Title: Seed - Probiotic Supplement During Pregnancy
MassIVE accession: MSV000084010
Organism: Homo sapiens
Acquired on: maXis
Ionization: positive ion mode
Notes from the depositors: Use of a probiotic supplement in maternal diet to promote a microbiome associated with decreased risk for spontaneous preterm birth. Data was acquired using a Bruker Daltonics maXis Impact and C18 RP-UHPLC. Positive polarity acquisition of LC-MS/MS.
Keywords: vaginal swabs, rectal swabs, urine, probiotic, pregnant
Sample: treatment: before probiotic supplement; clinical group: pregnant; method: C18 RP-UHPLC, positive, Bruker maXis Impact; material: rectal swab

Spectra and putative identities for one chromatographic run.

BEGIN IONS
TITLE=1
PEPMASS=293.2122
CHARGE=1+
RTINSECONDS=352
79.054 6 C6H7+
81.069 9 C6H9+
93.068 5 C7H9+
95.050 14 C6H7O+
107.083 7
110.065 6
119.084 8 C9H11+
123.117 5 C9H15+
131.084 7 C10H11+
133.100 5 C10H13+
145.099 5
147.116 6 C11H15+
151.110 47 C10H15O+
152.114 5
163.111 5 C11H15O+
165.125 9
223.136 5 C13H19O3+ (C5H10 lost)
237.150 6 C14H21O3+ (C4H8 lost)
275.209 5
293.212 100 C18H29O3+ precursor
END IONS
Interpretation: Composition C18H29O3+; not identified further.
Chance of each structure for C18H28O3 [M+H]+: FA 18:4+1O, CCC=CCC1C(=O)C=CC1CCCCCCCC(=O)O: 0.07; 12,13(S)-EOTrE, CCC=CCC1OC1=CC=CCCCCCCCC(=O)O: 0.04; none of these: 0.89

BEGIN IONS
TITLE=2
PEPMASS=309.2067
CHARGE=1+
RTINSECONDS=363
79.053 7 C6H7+
81.067 6
83.085 3
91.053 4
93.067 4
95.084 4
105.033 4 C7H5O+
105.069 4
124.049 3
133.100 3
149.098 3
153.090 3
165.091 100 C10H13O2+
166.091 9
179.105 19 C11H15O2+
181.122 4
193.123 11 C12H17O2+
194.129 3
195.098 3
207.137 3
263.201 7 C17H27O2+ (CH2O2 lost)
291.193 4 C18H27O3+ (H2O lost)
307.198 3
307.225 3
END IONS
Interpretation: Formula only (level 4): ion C18H29O4+; adduct uncertain.

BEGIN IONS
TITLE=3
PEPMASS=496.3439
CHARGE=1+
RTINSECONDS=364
86.096 5 C5H12N+
98.982 6
104.107 27 C5H14NO+
105.033 10
125.001 11 C2H6O4P+
145.099 5
149.060 13
151.111 6
157.098 5
164.076 6
166.063 5 C5H13NO3P+
184.073 100 C5H15NO4P+
245.152 9
313.270 8
493.304 12
494.324 8
496.349 27
END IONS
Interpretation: Level 3: C24H50NO7P | [M+H]+ | LPC 16:0 or isomer.

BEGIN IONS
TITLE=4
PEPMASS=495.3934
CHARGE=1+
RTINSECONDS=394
71.084 14 C5H11+
85.099 24
87.044 6 C4H7O2+
89.058 100 C4H9O2+
99.117 10 C7H15+
109.099 6
113.130 12
133.085 86 C6H13O3+
134.086 9
135.085 5
142.083 5
145.016 5
177.112 49 C8H17O4+
195.124 5 C8H19O5+
233.072 11
241.219 5 C15H29O2+
283.175 4 C12H27O7+
327.199 5 C14H31O8+
341.208 4
429.322 5 C24H45O6+ (C2H10O2 lost)
492.288 5
493.306 13
END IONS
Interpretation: C26H55O8+; most likely C26H54O8 as [M+H]+. No structure assigned.
Chance of each structure for C26H54O8 [M+H]+: Dodecylheptaglycol, CCCCCCCCCCCCOCCOCCOCCOCCOCCOCCOCCO: 0.45; CCCCCCCC(CCCC)OCCOCCOCCOCCOCCOCCOCCO: 0.04; CCCCCCCCCCC(C)OCCOCCOCCOCCOCCOCCOCCO (in silico): 0.03; none of these: 0.48

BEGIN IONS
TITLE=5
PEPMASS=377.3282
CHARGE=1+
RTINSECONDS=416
71.084 17 C5H11+
83.085 4 C6H11+
85.100 28 C6H13+
89.059 100
99.117 4 C7H15+
111.117 3 C8H15+
133.085 60
134.088 4
151.094 6
177.111 11
195.122 39 C8H19O5+
343.219 3
355.213 3
END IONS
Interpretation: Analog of 3,6,9,12-Tetraoxatetracosan-1-ol (CCCCCCCCCCCCOCCOCCOCCOCCO); mass difference +14.0157, +CH2. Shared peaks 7, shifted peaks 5. Likely C21H44O5, observed as [M+H]+. Most simply one more CH2 (methylated form or homolog), position undetermined. Treat the relationship as a lead only.

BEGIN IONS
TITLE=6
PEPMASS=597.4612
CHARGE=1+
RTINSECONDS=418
71.085 9 C5H11+
85.101 17 C6H13+
87.044 7 C4H7O2+
89.059 60 C4H9O2+
99.114 5
111.118 7 C8H15+
113.132 4 C8H17+
117.090 9 C6H13O2+
127.113 3
127.148 7 C9H19+
133.085 100 C6H13O3+
134.087 6
135.098 3
175.093 4
177.111 41 C8H17O4+
183.210 11 C13H27+
221.138 10 C10H21O5+
227.233 4
311.257 30 C19H35O3+
312.265 4
415.256 9 C18H39O10+
531.391 13 C29H55O8+ (C2H10O2 lost)
532.386 4
579.409 3
594.343 3
594.400 6
595.249 4
595.284 5
595.364 3
597.468 3
END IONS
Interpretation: C31H65O10+; most likely C31H64O10 as [M+H]+. No structure assigned.
Chance of each structure for C31H64O10 [M+H]+: CCCCCCCCCCCCCOCCOCCOCCOCCOCCOCCOCCOCCOCCO: 0.29; CC(C)CCCCCCCCCCOCCOCCOCCOCCOCCOCCOCCOCCOCCO: 0.04; none of these: 0.67

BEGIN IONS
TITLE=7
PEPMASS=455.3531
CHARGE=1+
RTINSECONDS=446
81.070 13 C6H9+
95.084 32 C7H11+
107.084 9
121.100 15 C9H13+
123.116 21 C9H15+
124.117 6
133.100 13 C10H13+
135.115 9
137.132 8 C10H17+
147.114 10
149.131 12 C11H17+
159.121 6
161.131 8 C12H17+
163.147 6 C12H19+
173.130 6
181.118 10
187.145 7
203.177 8 C15H23+
215.183 9
243.210 11 C18H27+
245.189 6 C17H25O+
245.225 100 C18H29+
246.229 15
269.226 22 C20H29+
325.291 29 C24H37+
326.293 8
383.296 6 C26H39O2+ (C4H8O lost)
395.328 7 C28H43O+ (C2H4O2 lost)
409.346 11 C29H45O+ (CH2O2 lost)
411.331 6 C28H43O2+ (C2H4O lost)
421.349 15
437.344 6 C30H45O2+ (H2O lost)
439.359 26
440.362 7
453.328 9
455.352 14 C30H47O3+ precursor
END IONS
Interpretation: Composition C30H47O3+; not identified further.

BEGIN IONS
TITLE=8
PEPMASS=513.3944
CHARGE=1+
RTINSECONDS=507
93.067 4
95.083 5
107.081 5
109.099 11
119.084 10 C9H11+
121.101 6 C9H13+
133.100 8 C10H13+
135.113 8
147.114 9
149.130 10
161.130 6
163.147 5 C12H19+
175.146 10 C13H19+
187.147 8 C14H19+
189.163 70 C14H21+
190.165 5
191.177 39
192.180 11
201.162 10 C15H21+
203.178 100 C15H23+
204.181 23
215.177 5 C16H23+
217.192 5
217.954 4
232.207 5
249.185 9 C16H25O2+
263.199 17 C17H27O2+
283.264 5 C18H35O2+
393.351 13 C29H45+
453.375 5 C31H49O2+ (C2H4O2 lost)
454.376 6
475.322 7
510.384 18
511.394 26
513.396 19
END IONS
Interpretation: Composition C33H53O4+; not identified further.

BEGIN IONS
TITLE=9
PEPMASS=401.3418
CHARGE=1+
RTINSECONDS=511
95.083 13
107.049 4 C7H7O+
107.086 5 C8H11+
109.098 4
123.115 4
133.099 12
135.117 11 C10H15+
137.130 5
145.099 7
147.116 12 C11H15+
149.092 5
149.129 9
157.100 11 C12H13+
159.115 12
161.092 5
161.134 4 C12H17+
163.110 5 C11H15O+
171.118 7 C13H15+
175.111 18 C12H15O+
176.115 5
187.144 3
201.127 4 C14H17O+
207.211 6 C15H27+
215.147 4
229.157 8 C16H21O+
247.242 4 C18H31+
252.180 4
271.204 5 C19H27O+
291.268 4 C20H35O+
323.272 4 C24H35+ (C3H10O2 lost)
365.319 17 C27H41+ (2 H2O lost)
366.321 5
383.332 33 C27H43O+ (H2O lost)
384.332 10
399.310 10
401.342 100 C27H45O2+ precursor
END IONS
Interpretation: Composition C27H45O2+; not identified further.
Chance of each structure for C27H44O2 [M+H]+: 7-Oxocholesterol, CC(C)CCCC(C)C1CCC2C3C(=O)C=C4CC(O)CCC4(C)C3CCC12C: 0.26; alfacalcidol, C=C1C(=CC=C2CCCC3(C)C2CCC3C(C)CCCC(C)C)CC(O)CC1O: 0.18; cholesta-5,7-dien-3beta,24S-diol, CC(C)C(O)CCC(C)C1CCC2C3=CC=C4CC(O)CCC4(C)C3CCC21C: 0.04; none of these: 0.52
